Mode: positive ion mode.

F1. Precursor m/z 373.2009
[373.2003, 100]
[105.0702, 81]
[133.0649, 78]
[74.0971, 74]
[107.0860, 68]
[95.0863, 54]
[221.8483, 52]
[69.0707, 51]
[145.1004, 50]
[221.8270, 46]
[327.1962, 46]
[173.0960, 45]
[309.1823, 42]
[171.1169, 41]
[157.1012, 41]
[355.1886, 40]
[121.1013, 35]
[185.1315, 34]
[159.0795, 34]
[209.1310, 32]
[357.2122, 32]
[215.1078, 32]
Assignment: Composition C22H29O5+; not identified further. Eluted at 8.2 min.
Fragment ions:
- 69.0707 = C5H9+
- 95.0863 = C7H11+
- 105.0702 = C8H9+
- 107.0860 = C8H11+
- 121.1013 = C9H13+
- 133.0649 = C9H9O+
- 157.1012 = C12H13+
- 171.1169 = C13H15+
- 173.0960 = C12H13O+
- 215.1078 = C14H15O2+
- 327.1962 = C21H27O3+ (loss of CH2O2)
- 373.2003 = C22H29O5+ precursor

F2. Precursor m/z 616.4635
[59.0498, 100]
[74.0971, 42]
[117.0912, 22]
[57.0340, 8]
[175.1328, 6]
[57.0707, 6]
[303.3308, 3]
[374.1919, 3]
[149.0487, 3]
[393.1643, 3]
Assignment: Composition C30H66NO11+; not identified further. Eluted at 8.2 min.
Fragment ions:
- 57.0340 = C3H5O+
- 57.0707 = C4H9+
- 59.0498 = C3H7O+
- 117.0912 = C6H13O2+
- 175.1328 = C9H19O3+

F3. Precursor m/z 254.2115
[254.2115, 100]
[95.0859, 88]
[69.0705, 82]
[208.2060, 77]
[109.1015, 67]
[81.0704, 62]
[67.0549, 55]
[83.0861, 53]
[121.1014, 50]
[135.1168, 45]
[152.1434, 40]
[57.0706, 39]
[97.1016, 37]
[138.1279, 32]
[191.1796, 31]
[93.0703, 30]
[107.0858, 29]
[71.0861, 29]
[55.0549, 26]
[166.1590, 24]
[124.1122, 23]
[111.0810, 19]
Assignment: Composition C15H28NO2+; not identified further. Eluted at 8.2 min.
Fragment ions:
- 55.0549 = C4H7+
- 57.0706 = C4H9+
- 67.0549 = C5H7+
- 69.0705 = C5H9+
- 71.0861 = C5H11+
- 81.0704 = C6H9+
- 83.0861 = C6H11+
- 93.0703 = C7H9+
- 95.0859 = C7H11+
- 97.1016 = C7H13+
- 107.0858 = C8H11+
- 109.1015 = C8H13+
- 111.0810 = C7H11O+
- 121.1014 = C9H13+
- 124.1122 = C8H14N+
- 135.1168 = C10H15+
- 138.1279 = C9H16N+
- 152.1434 = C10H18N+
- 166.1590 = C11H20N+ (loss of C4H8O2)
- 191.1796 = C14H23+ (loss of CH5NO2)
- 208.2060 = C14H26N+ (loss of CH2O2)
- 254.2115 = C15H28NO2+ precursor

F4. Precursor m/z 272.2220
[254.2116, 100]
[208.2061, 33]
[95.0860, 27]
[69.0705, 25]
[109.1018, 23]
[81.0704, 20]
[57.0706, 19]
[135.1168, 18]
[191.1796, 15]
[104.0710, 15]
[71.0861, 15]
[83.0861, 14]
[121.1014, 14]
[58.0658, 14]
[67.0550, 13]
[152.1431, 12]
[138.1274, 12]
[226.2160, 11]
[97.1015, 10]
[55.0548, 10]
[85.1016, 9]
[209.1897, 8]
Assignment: Likely formula C15H29NO3 ([M+H]+, ion C15H30NO3+). Eluted at 8.2 min.
Candidates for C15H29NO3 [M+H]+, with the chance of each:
- 15-amino-15-oxopentadecanoic acid, NC(=O)CCCCCCCCCCCCCC(=O)O (in silico) (0.11)
- N-Dodecanoyl-N-methylglycine, CCCCCCCCCCCC(=O)N(C)CC(=O)O (0.06)
- not listed (0.83)
Fragment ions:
- 55.0548 = C4H7+
- 57.0706 = C4H9+
- 58.0658 = C3H8N+
- 67.0550 = C5H7+
- 69.0705 = C5H9+
- 71.0861 = C5H11+
- 81.0704 = C6H9+
- 83.0861 = C6H11+
- 85.1016 = C6H13+
- 95.0860 = C7H11+
- 97.1015 = C7H13+
- 104.0710 = C4H10NO2+
- 109.1018 = C8H13+
- 121.1014 = C9H13+
- 135.1168 = C10H15+
- 138.1274 = C9H16N+
- 152.1431 = C10H18N+
- 191.1796 = C14H23+ (loss of CH7NO3)
- 208.2061 = C14H26N+ (loss of CH2O2 + H2O)
- 254.2116 = C15H28NO2+ (loss of H2O)

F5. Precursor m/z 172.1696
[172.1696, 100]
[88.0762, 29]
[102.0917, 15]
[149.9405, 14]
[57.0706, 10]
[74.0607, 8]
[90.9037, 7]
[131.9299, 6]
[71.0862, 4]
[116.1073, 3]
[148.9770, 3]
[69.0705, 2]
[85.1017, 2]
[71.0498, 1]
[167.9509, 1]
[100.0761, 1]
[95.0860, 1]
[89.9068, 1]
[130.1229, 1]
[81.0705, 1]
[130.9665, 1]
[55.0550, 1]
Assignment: Likely formula C10H21NO ([M+H]+, ion C10H22NO+). Eluted at 8.3 min.
Candidates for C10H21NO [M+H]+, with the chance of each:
- Decanamide, CCCCCCCCCC(N)=O (0.49)
- not listed (0.51)
Fragment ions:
- 57.0706 = C4H9+
- 69.0705 = C5H9+
- 71.0498 = C4H7O+
- 71.0862 = C5H11+
- 74.0607 = C3H8NO+ (loss of C7H14)
- 85.1017 = C6H13+ (loss of C4H9NO)
- 88.0762 = C4H10NO+ (loss of C6H12)
- 100.0761 = C5H10NO+ (loss of C5H12)
- 102.0917 = C5H12NO+ (loss of C5H10)
- 116.1073 = C6H14NO+ (loss of C4H8)
- 172.1696 = C10H22NO+ precursor

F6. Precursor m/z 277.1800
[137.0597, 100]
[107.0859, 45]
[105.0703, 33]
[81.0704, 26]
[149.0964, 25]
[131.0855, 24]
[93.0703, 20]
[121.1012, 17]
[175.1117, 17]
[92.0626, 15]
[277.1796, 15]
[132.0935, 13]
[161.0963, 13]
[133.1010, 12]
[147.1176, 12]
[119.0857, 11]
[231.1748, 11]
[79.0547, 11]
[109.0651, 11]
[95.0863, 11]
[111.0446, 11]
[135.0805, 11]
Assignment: Composition C17H25O3+; not identified further. Eluted at 8.3 min.
Fragment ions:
- 79.0547 = C6H7+
- 81.0704 = C6H9+
- 92.0626 = C7H8+•
- 93.0703 = C7H9+
- 95.0863 = C7H11+
- 105.0703 = C8H9+
- 107.0859 = C8H11+
- 109.0651 = C7H9O+
- 111.0446 = C6H7O2+
- 119.0857 = C9H11+
- 121.1012 = C9H13+
- 131.0855 = C10H11+
- 132.0935 = C10H12+•
- 133.1010 = C10H13+
- 135.0805 = C9H11O+
- 137.0597 = C8H9O2+
- 147.1176 = C11H15+
- 149.0964 = C10H13O+
- 161.0963 = C11H13O+
- 175.1117 = C12H15O+
- 231.1748 = C16H23O+ (loss of CH2O2)
- 277.1796 = C17H25O3+ precursor

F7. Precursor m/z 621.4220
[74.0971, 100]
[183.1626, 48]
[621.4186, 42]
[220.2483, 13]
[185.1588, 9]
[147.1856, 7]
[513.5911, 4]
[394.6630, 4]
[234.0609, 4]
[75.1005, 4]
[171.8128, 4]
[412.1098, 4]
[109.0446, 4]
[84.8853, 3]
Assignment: Unknown. Eluted at 8.4 min.

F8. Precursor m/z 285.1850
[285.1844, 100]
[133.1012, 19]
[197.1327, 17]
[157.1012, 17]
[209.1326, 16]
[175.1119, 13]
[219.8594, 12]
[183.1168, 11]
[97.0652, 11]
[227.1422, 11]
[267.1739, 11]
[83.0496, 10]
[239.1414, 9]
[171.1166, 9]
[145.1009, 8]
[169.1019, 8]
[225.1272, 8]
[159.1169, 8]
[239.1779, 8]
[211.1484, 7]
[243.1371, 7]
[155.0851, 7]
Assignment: Composition C19H25O2+; not identified further. Eluted at 8.4 min.
Candidates, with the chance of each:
- Androsta-4,6-diene-3,17-dione, CC12CCC3C(C=CC4=CC(=O)CCC43C)C1CCC2=O as [M+H]+ (0.25)
- 6beta-hydroxyandrost-4-ene-3,17-dione, CC12CCC3C(CC(O)C4=CC(=O)CCC43C)C1CCC2=O as [M+H-H2O]+ (0.04)
- CC12CCC3C4(C)CCC(=O)C=C4CCC3(O)C1CCC2=O as [M+H-H2O]+ (0.03)
- not listed (0.68)
Fragment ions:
- 83.0496 = C5H7O+
- 97.0652 = C6H9O+
- 133.1012 = C10H13+
- 145.1009 = C11H13+
- 155.0851 = C12H11+
- 157.1012 = C12H13+
- 159.1169 = C12H15+
- 169.1019 = C13H13+
- 171.1166 = C13H15+
- 175.1119 = C12H15O+
- 183.1168 = C14H15+
- 197.1327 = C15H17+ (loss of C4H8O2)
- 209.1326 = C16H17+ (loss of C3H8O2)
- 211.1484 = C16H19+ (loss of C3H6O2)
- 225.1272 = C16H17O+ (loss of C3H8O)
- 285.1844 = C19H25O2+ precursor

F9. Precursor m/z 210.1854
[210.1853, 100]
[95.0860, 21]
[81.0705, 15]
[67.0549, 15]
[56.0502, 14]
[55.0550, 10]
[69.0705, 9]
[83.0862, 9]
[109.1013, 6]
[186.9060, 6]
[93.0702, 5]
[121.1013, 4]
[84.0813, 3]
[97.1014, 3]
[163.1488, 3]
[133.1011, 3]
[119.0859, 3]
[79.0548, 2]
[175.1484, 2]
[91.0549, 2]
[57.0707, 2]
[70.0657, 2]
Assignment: Composition C13H24NO+; not identified further. Eluted at 8.4 min.
Candidates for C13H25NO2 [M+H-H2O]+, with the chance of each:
- 13-aminotridec-8-enoic acid, NCCCCC=CCCCCCCC(=O)O (0.10)
- not listed (0.90)
Fragment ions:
- 55.0550 = C4H7+
- 56.0502 = C3H6N+
- 57.0707 = C4H9+
- 67.0549 = C5H7+
- 69.0705 = C5H9+
- 70.0657 = C4H8N+
- 79.0548 = C6H7+
- 81.0705 = C6H9+
- 83.0862 = C6H11+
- 84.0813 = C5H10N+
- 91.0549 = C7H7+
- 93.0702 = C7H9+
- 95.0860 = C7H11+
- 97.1014 = C7H13+
- 109.1013 = C8H13+
- 121.1013 = C9H13+ (loss of C4H11NO)
- 133.1011 = C10H13+ (loss of C3H11NO)
- 163.1488 = C12H19+ (loss of CH5NO)
- 175.1484 = C13H19+ (loss of H2O + NH3)
- 210.1853 = C13H24NO+ precursor

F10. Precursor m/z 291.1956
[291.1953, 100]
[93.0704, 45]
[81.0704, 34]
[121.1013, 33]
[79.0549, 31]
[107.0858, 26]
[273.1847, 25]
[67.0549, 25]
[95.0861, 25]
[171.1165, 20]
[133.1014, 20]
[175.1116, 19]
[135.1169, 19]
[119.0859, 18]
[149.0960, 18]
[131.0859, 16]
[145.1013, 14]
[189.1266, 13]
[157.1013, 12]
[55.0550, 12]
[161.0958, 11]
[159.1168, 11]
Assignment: Composition C18H27O3+; not identified further. Eluted at 8.5 min.
Fragment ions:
- 55.0550 = C4H7+
- 67.0549 = C5H7+
- 79.0549 = C6H7+
- 81.0704 = C6H9+
- 93.0704 = C7H9+
- 95.0861 = C7H11+
- 107.0858 = C8H11+
- 119.0859 = C9H11+
- 121.1013 = C9H13+
- 131.0859 = C10H11+
- 133.1014 = C10H13+
- 135.1169 = C10H15+
- 145.1013 = C11H13+
- 149.0960 = C10H13O+
- 157.1013 = C12H13+
- 159.1168 = C12H15+
- 161.0958 = C11H13O+
- 171.1165 = C13H15+
- 175.1116 = C12H15O+
- 291.1953 = C18H27O3+ precursor

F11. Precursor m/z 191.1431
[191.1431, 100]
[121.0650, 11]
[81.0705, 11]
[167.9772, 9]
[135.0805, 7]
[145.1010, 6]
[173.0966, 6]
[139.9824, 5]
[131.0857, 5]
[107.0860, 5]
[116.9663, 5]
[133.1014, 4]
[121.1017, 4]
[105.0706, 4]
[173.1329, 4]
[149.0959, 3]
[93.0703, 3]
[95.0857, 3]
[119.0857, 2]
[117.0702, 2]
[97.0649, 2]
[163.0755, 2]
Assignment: Composition C13H19O+; not identified further. Eluted at 8.5 min.
Fragment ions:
- 81.0705 = C6H9+
- 93.0703 = C7H9+ (loss of C6H10O)
- 95.0857 = C7H11+ (loss of C6H8O)
- 97.0649 = C6H9O+ (loss of C7H10)
- 105.0706 = C8H9+ (loss of C5H10O)
- 107.0860 = C8H11+ (loss of C5H8O)
- 117.0702 = C9H9+ (loss of C4H10O)
- 119.0857 = C9H11+ (loss of C4H8O)
- 121.0650 = C8H9O+ (loss of C5H10)
- 121.1017 = C9H13+ (loss of C4H6O)
- 131.0857 = C10H11+ (loss of C3H8O)
- 133.1014 = C10H13+ (loss of C3H6O)
- 135.0805 = C9H11O+ (loss of C4H8)
- 145.1010 = C11H13+ (loss of C2H6O)
- 149.0959 = C10H13O+ (loss of C3H6)
- 173.1329 = C13H17+ (loss of H2O)
- 191.1431 = C13H19O+ precursor

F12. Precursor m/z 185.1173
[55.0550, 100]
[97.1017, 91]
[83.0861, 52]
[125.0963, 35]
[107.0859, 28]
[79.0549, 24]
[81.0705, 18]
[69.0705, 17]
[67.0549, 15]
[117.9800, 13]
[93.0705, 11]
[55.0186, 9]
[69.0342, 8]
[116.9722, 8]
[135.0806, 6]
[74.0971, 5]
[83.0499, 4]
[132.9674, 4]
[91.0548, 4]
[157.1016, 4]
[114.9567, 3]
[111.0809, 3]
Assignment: Composition C10H17O3+; not identified further. Eluted at 8.6 min.
Candidates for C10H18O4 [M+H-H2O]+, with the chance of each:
- COC(=O)CCCCCCCC(=O)O (0.11)
- Sebacic acid, O=C(O)CCCCCCCCC(=O)O (0.04)
- not listed (0.85)
Fragment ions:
- 55.0186 = C3H3O+
- 55.0550 = C4H7+
- 67.0549 = C5H7+
- 69.0342 = C4H5O+
- 69.0705 = C5H9+
- 79.0549 = C6H7+
- 81.0705 = C6H9+
- 83.0499 = C5H7O+
- 83.0861 = C6H11+
- 93.0705 = C7H9+ (loss of C3H8O3)
- 97.1017 = C7H13+ (loss of C3H4O3)
- 107.0859 = C8H11+ (loss of C2H6O3)
- 125.0963 = C8H13O+ (loss of C2H4O2)
- 135.0806 = C9H11O+ (loss of CH6O2)

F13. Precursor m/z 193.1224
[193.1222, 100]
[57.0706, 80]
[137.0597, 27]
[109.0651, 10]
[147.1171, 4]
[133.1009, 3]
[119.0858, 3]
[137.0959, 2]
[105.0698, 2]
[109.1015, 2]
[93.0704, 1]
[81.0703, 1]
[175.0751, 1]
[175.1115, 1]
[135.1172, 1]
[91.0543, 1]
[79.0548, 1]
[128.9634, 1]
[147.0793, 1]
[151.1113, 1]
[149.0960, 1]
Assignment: Likely formula C12H16O2 ([M+H]+, ion C12H17O2+). Likely class: Benzene and substituted derivatives. Eluted at 8.6 min.
Candidates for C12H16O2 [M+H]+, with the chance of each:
- 3-tert-butyl-4-methoxybenzaldehyde, COc1ccc(C=O)cc1C(C)(C)C (0.10)
- 5-tert-butyl-2-methoxybenzaldehyde, COc1ccc(C(C)(C)C)cc1C=O (0.05)
- not listed (0.85)
Fragment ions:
- 57.0706 = C4H9+
- 109.0651 = C7H9O+ (loss of C5H8O)
- 137.0597 = C8H9O2+ (loss of C4H8)
- 147.1171 = C11H15+ (loss of CH2O2)
- 193.1222 = C12H17O2+ precursor

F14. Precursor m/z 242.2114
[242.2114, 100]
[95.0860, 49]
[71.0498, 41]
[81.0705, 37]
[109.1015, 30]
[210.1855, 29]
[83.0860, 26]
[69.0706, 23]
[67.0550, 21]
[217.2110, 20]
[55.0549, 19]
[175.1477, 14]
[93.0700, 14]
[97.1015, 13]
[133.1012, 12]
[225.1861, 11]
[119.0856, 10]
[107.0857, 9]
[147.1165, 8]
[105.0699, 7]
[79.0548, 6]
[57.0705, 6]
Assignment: Composition C14H28NO2+; not identified further. Eluted at 8.7 min.
Fragment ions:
- 55.0549 = C4H7+
- 57.0705 = C4H9+
- 67.0550 = C5H7+
- 69.0706 = C5H9+
- 71.0498 = C4H7O+
- 79.0548 = C6H7+
- 81.0705 = C6H9+
- 83.0860 = C6H11+
- 93.0700 = C7H9+
- 95.0860 = C7H11+
- 97.1015 = C7H13+
- 105.0699 = C8H9+
- 107.0857 = C8H11+
- 109.1015 = C8H13+
- 119.0856 = C9H11+
- 133.1012 = C10H13+
- 147.1165 = C11H15+ (loss of C3H13NO2)
- 210.1855 = C13H24NO+ (loss of CH4O)
- 225.1861 = C14H25O2+ (loss of NH3)
- 242.2114 = C14H28NO2+ precursor

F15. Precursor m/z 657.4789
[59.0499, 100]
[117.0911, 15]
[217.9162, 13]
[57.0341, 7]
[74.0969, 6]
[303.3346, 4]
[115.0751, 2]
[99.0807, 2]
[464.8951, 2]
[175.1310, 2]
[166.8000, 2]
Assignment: C33H68O12, seen as [M+H]+; assigned to PPG (11), CC(O)COC(C)COC(C)COC(C)COC(C)COC(C)COC(C)COC(C)COC(C)COC(C)COC(C)CO. Eluted at 8.9 min.
Candidates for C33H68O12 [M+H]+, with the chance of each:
- PPG (11), CC(O)COC(C)COC(C)COC(C)COC(C)COC(C)COC(C)COC(C)COC(C)COC(C)COC(C)CO (0.95)
- not listed (0.05)
Fragment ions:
- 57.0341 = C3H5O+
- 59.0499 = C3H7O+
- 117.0911 = C6H13O2+

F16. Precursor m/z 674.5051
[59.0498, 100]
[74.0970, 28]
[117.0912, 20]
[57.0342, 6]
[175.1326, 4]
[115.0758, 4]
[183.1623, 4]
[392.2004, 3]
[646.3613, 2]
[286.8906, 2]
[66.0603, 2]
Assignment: Composition C33H72NO12+; not identified further. Eluted at 8.9 min.
Fragment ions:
- 57.0342 = C3H5O+
- 59.0498 = C3H7O+
- 117.0912 = C6H13O2+
- 175.1326 = C9H19O3+

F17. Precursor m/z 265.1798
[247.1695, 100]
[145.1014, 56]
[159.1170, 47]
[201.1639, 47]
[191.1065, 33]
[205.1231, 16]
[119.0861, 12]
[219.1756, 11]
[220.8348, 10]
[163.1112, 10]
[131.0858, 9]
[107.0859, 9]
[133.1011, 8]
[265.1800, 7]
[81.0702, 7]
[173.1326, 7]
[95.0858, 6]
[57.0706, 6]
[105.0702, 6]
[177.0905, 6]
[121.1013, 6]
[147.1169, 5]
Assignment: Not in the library, but it fragments like parthenolide (C=C1C(=O)OC2C1CCC(C)=CCCC1(C)OC21) offset by +16.0313 = +CH4. Likely C16H24O3, observed as [M+H]+. The formula is firmer than the structure. Eluted at 8.9 min.
Fragment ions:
- 81.0702 = C6H9+
- 95.0858 = C7H11+
- 105.0702 = C8H9+
- 107.0859 = C8H11+
- 119.0861 = C9H11+
- 121.1013 = C9H13+
- 131.0858 = C10H11+
- 133.1011 = C10H13+
- 145.1014 = C11H13+
- 147.1169 = C11H15+
- 159.1170 = C12H15+
- 173.1326 = C13H17+ (loss of C3H8O3)
- 191.1065 = C12H15O2+ (loss of C4H10O)
- 201.1639 = C15H21+ (loss of CH2O2 + H2O)
- 205.1231 = C13H17O2+ (loss of C3H8O)
- 219.1756 = C15H23O+ (loss of CH2O2)
- 247.1695 = C16H23O2+ (loss of H2O)
- 265.1800 = C16H25O3+ precursor

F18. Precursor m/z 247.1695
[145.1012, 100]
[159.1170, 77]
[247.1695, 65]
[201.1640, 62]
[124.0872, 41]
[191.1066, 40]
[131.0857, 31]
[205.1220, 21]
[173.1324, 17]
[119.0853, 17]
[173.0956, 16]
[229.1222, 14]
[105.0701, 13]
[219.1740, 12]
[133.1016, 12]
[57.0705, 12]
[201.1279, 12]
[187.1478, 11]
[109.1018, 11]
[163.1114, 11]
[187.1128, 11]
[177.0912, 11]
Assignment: Composition C16H23O2+; not identified further. Eluted at 8.9 min.
Fragment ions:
- 57.0705 = C4H9+
- 105.0701 = C8H9+
- 109.1018 = C8H13+
- 119.0853 = C9H11+
- 131.0857 = C10H11+
- 133.1016 = C10H13+
- 145.1012 = C11H13+
- 159.1170 = C12H15+ (loss of C4H8O2)
- 163.1114 = C11H15O+ (loss of C5H8O)
- 173.1324 = C13H17+ (loss of C3H6O2)
- 177.0912 = C11H13O2+ (loss of C5H10)
- 187.1128 = C13H15O+ (loss of C3H8O)
- 187.1478 = C14H19+ (loss of C2H4O2)
- 191.1066 = C12H15O2+ (loss of C4H8)
- 201.1279 = C14H17O+ (loss of C2H6O)
- 201.1640 = C15H21+ (loss of CH2O2)
- 247.1695 = C16H23O2+ precursor

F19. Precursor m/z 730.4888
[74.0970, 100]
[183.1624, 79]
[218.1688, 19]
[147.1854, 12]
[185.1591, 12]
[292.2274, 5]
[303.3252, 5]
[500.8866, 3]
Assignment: Not annotated. Eluted at 8.9 min.

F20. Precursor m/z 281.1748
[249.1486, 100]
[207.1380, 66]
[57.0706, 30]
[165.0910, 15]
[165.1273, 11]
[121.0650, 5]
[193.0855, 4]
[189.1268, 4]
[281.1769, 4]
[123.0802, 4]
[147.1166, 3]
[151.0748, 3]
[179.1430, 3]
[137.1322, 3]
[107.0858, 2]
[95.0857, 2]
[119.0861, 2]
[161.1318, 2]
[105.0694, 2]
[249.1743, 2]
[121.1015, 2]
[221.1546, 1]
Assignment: Composition C16H25O4+; not identified further. Eluted at 9.0 min.
Fragment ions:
- 57.0706 = C4H9+
- 121.0650 = C8H9O+
- 165.0910 = C10H13O2+
- 165.1273 = C11H17O+
- 207.1380 = C13H19O2+ (loss of C3H6O2)
- 249.1486 = C15H21O3+ (loss of CH4O)
- 281.1769 = C16H25O4+ precursor

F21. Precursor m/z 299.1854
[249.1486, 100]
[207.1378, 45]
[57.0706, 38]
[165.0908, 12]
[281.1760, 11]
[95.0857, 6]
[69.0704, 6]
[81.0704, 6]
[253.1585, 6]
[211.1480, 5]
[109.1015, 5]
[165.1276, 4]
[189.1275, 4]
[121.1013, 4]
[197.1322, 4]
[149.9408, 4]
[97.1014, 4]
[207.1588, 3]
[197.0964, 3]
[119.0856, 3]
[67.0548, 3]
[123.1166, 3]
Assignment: Likely formula C16H26O5 ([M+H]+, ion C16H27O5+). Eluted at 9.0 min.
Fragment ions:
- 57.0706 = C4H9+
- 69.0704 = C5H9+
- 81.0704 = C6H9+
- 95.0857 = C7H11+
- 109.1015 = C8H13+
- 121.1013 = C9H13+
- 165.0908 = C10H13O2+
- 165.1276 = C11H17O+
- 189.1275 = C13H17O+
- 197.1322 = C15H17+
- 207.1378 = C13H19O2+ (loss of C3H8O3)
- 249.1486 = C15H21O3+ (loss of CH6O2)
- 281.1760 = C16H25O4+ (loss of H2O)

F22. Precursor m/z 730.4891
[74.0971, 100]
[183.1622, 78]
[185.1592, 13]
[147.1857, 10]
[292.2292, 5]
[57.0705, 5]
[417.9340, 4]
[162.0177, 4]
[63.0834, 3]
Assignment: Not annotated. Eluted at 9.0 min.

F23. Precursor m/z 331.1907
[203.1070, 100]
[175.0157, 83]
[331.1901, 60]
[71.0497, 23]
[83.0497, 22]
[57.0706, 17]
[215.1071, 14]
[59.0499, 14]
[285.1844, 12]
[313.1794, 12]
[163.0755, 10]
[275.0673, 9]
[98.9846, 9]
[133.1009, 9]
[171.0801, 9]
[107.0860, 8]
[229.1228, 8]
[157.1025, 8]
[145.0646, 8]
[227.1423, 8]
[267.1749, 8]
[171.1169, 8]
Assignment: Composition C20H27O4+; not identified further. Eluted at 9.1 min.
Fragment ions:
- 57.0706 = C4H9+
- 59.0499 = C3H7O+
- 71.0497 = C4H7O+
- 83.0497 = C5H7O+
- 107.0860 = C8H11+
- 133.1009 = C10H13+
- 145.0646 = C10H9O+
- 157.1025 = C12H13+
- 163.0755 = C10H11O2+
- 171.0801 = C12H11O+
- 171.1169 = C13H15+
- 203.1070 = C13H15O2+
- 215.1071 = C14H15O2+
- 229.1228 = C15H17O2+
- 267.1749 = C19H23O+ (loss of CH2O2 + H2O)
- 331.1901 = C20H27O4+ precursor

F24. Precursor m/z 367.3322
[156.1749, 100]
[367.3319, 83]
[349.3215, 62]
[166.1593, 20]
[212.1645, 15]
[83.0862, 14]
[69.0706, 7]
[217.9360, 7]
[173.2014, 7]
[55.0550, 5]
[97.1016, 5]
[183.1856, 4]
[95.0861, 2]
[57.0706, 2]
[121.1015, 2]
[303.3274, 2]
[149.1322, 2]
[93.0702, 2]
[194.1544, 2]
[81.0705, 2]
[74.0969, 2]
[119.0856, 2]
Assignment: Composition C22H43N2O2+; not identified further. Likely class: Lactams. Eluted at 9.1 min.
Fragment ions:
- 55.0550 = C4H7+
- 69.0706 = C5H9+
- 83.0862 = C6H11+
- 97.1016 = C7H13+
- 156.1749 = C10H22N+
- 166.1593 = C11H20N+
- 173.2014 = C10H25N2+
- 212.1645 = C12H22NO2+
- 349.3215 = C22H41N2O+ (loss of H2O)
- 367.3319 = C22H43N2O2+ precursor

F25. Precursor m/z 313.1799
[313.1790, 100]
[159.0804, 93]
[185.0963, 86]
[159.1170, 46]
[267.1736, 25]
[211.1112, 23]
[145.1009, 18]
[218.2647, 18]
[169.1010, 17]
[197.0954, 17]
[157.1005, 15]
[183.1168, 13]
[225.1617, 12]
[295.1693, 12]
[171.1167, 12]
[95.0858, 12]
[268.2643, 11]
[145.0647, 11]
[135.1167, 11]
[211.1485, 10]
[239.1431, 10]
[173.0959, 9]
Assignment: Composition C20H25O3+; not identified further. Eluted at 9.1 min.
Fragment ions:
- 95.0858 = C7H11+
- 135.1167 = C10H15+
- 145.0647 = C10H9O+
- 145.1009 = C11H13+
- 159.0804 = C11H11O+
- 159.1170 = C12H15+
- 169.1010 = C13H13+
- 171.1167 = C13H15+
- 173.0959 = C12H13O+
- 183.1168 = C14H15+
- 185.0963 = C13H13O+
- 211.1485 = C16H19+
- 239.1431 = C17H19O+ (loss of C3H6O2)
- 295.1693 = C20H23O2+ (loss of H2O)
- 313.1790 = C20H25O3+ precursor

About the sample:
Source given for the study: environmental samples
MS platform: Q Exactive
Setting: shipboard incubation experiment
Method: LC-MS/MS positive mode, Q Exactive
Material: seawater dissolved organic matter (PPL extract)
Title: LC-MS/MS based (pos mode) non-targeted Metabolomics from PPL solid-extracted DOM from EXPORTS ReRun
